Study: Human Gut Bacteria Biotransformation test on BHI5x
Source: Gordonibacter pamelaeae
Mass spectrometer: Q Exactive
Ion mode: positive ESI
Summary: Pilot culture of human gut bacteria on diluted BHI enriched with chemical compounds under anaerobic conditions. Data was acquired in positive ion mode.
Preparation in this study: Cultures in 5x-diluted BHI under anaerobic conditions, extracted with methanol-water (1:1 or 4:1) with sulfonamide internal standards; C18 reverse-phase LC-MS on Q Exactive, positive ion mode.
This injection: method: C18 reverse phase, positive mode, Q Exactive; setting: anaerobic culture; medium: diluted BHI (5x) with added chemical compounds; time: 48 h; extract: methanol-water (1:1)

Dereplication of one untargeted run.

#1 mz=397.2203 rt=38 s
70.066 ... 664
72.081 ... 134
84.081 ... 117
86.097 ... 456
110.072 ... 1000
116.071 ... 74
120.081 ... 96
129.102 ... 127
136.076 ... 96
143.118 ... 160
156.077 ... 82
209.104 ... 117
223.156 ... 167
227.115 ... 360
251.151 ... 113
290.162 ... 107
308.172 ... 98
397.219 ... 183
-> Ion C17H29N6O5+, likely [M+H]+ of C17H28N6O5; structure open. Likely class: Polypeptides.
Peak formulas, by exact mass: 70.066 = C4H8N+; 72.081 = C4H10N+; 84.081 = C5H10N+; 86.097 = C5H12N+; 110.072 = C5H8N3+; 116.071 = C5H10NO2+; 120.081 = C8H10N+; 129.102 = C6H13N2O+; 136.076 = C8H10NO+; 143.118 = C7H15N2O+; 156.077 = C6H10N3O2+; 209.104 = C9H13N4O2+; 223.156 = C11H19N4O+; 227.115 = C9H15N4O3+; 251.151 = C12H19N4O2+; 290.162 = C14H20N5O2+; 308.172 = C14H22N5O3+; 397.219 = C17H29N6O5+ (precursor)

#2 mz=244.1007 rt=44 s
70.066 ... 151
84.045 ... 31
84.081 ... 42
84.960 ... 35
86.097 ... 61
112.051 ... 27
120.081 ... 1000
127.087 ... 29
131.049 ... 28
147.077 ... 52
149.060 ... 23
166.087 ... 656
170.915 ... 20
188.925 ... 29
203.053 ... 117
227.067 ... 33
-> Formula C11H17NO3S ([M+H]+), rings plus double bonds: 4. No structure assigned.
Peak formulas, by exact mass: 70.066 = C4H8N+; 84.081 = C5H10N+; 86.097 = C5H12N+; 120.081 = C8H10N+; 166.087 = C9H12NO2+

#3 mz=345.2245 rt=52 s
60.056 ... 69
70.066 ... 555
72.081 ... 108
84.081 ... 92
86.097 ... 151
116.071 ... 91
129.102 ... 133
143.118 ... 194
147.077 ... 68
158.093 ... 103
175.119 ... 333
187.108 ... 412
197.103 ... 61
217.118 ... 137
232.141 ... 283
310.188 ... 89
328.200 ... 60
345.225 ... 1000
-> Ion C14H29N6O4+, likely [M+H]+ of C14H28N6O4; structure open.
Peak formulas, by exact mass: 70.066 = C4H8N+; 72.081 = C4H10N+; 84.081 = C5H10N+; 86.097 = C5H12N+; 116.071 = C5H10NO2+; 129.102 = C6H13N2O+; 143.118 = C7H15N2O+; 147.077 = C5H11N2O3+; 158.093 = C6H12N3O2+; 175.119 = C6H15N4O2+; 187.108 = C8H15N2O3+; 197.103 = C8H13N4O2+; 217.118 = C9H17N2O4+; 232.141 = C8H18N5O3+; 310.188 = C14H24N5O3+; 345.225 = C14H29N6O4+ (precursor)

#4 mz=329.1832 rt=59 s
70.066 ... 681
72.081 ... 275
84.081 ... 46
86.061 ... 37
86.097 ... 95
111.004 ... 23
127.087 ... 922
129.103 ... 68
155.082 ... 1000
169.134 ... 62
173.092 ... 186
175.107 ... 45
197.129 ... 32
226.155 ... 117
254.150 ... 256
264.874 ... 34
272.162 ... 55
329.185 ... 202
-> Ion C14H25N4O5+, likely [M+H]+ of C14H24N4O5; structure open. Likely class: Polypeptides.
Peak formulas, by exact mass: 70.066 = C4H8N+; 72.081 = C4H10N+; 84.081 = C5H10N+; 86.097 = C5H12N+; 127.087 = C6H11N2O+; 129.103 = C6H13N2O+; 155.082 = C7H11N2O2+; 169.134 = C9H17N2O+; 173.092 = C7H13N2O3+; 175.107 = C7H15N2O3+; 226.155 = C11H20N3O2+; 254.150 = C12H20N3O3+; 329.185 = C14H25N4O5+ (precursor)
Structure candidates for C14H24N4O5 [M+H]+, most likely first: CC(C)C(NC(=O)C1CCCN1C(=O)CN)C(=O)NCC(=O)O (in silico): 20%; other: 80%

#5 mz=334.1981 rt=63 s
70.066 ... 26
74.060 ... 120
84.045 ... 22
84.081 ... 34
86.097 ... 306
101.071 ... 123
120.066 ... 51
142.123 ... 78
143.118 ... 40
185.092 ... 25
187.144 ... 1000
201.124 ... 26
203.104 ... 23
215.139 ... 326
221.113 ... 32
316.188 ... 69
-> Ion C14H28N3O6+, likely [M+H]+ of C14H27N3O6; structure open. Likely class: Polypeptides.
Peak formulas, by exact mass: 74.060 = C3H8NO+; 86.097 = C5H12N+; 101.071 = C4H9N2O+; 120.066 = C4H10NO3+; 142.123 = C8H16NO+; 143.118 = C7H15N2O+; 187.144 = C9H19N2O2+; 215.139 = C10H19N2O3+; 316.188 = C14H26N3O5+
Structure candidates for C14H27N3O6 [M+H]+, most likely first: Thr-Leu-Thr, CC(C)CC(NC(=O)C(N)C(C)O)C(=O)NC(C(=O)O)C(C)O: 19%; Thr-Ile-Thr, CCC(C)C(NC(=O)C(N)C(C)O)C(=O)NC(C(=O)O)C(C)O: 11%; other: 70%

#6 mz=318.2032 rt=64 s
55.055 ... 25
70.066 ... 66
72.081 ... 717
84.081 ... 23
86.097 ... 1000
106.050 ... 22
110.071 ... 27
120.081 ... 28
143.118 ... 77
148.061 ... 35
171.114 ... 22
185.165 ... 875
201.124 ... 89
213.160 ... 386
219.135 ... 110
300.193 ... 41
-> Ion C14H28N3O5+, likely [M+H]+ of C14H27N3O5; structure open.
Peak formulas, by exact mass: 70.066 = C4H8N+; 72.081 = C4H10N+; 86.097 = C5H12N+; 143.118 = C7H15N2O+; 185.165 = C10H21N2O+; 201.124 = C9H17N2O3+; 213.160 = C11H21N2O2+; 219.135 = C9H19N2O4+; 300.193 = C14H26N3O4+
Structure candidates for C14H27N3O5 [M+H]+, most likely first: Val-Ile-Ser, CCC(C)C(NC(=O)C(N)C(C)C)C(=O)NC(CO)C(=O)O: 13%; Val-Leu-Ser, CC(C)CC(NC(=O)C(N)C(C)C)C(=O)NC(CO)C(=O)O: 6%; Ile-Val-Ser, CCC(C)C(N)C(=O)NC(C(=O)NC(CO)C(=O)O)C(C)C: 6%; Leu-Val-Ser, CC(C)CC(N)C(=O)NC(C(=O)NC(CO)C(=O)O)C(C)C: 3%; other: 72%

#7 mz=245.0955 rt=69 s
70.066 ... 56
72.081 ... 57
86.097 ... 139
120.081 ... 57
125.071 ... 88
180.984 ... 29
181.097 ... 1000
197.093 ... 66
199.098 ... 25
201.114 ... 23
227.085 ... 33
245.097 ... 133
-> Ion C10H17N2O3S+, likely [M+H]+ of C10H16N2O3S; structure open.
Peak formulas, by exact mass: 70.066 = C4H8N+; 72.081 = C4H10N+; 86.097 = C5H12N+; 120.081 = C8H10N+; 125.071 = C6H9N2O+; 181.097 = C9H13N2O2+; 197.093 = C9H13N2O3+; 245.097 = C10H17N2O3S+ (precursor)
Structure candidates for C10H16N2O3S [M+H]+, most likely first: Cyclo(L-Pro-OMet), C[S+]([O-])CCC1NC(=O)C2CCCN2C1=O: 50%; other: 50%

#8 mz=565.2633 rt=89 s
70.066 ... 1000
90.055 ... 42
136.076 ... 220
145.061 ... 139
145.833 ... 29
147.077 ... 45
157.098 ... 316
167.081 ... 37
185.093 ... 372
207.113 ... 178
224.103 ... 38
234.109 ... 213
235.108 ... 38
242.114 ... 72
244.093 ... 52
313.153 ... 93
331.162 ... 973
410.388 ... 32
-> Ion C25H37N6O9+, likely [M+H]+ of C25H36N6O9; structure open. Likely class: Polypeptides.
Peak formulas, by exact mass: 70.066 = C4H8N+; 90.055 = C3H8NO2+; 136.076 = C8H10NO+; 145.061 = C5H9N2O3+; 147.077 = C5H11N2O3+; 157.098 = C7H13N2O2+; 185.093 = C8H13N2O3+; 207.113 = C11H15N2O2+; 234.109 = C8H16N3O5+; 242.114 = C10H16N3O4+; 244.093 = C9H14N3O5+; 331.162 = C13H23N4O6+
Structure candidates for C25H36N6O9 [M+H]+, most likely first: CC(N)C(=O)NC(Cc1ccc(O)cc1)C(=O)N1CCCC1C(=O)NC(CO)C(=O)NCC(=O)NC(C)C(=O)O (in silico): 17%; other: 83%
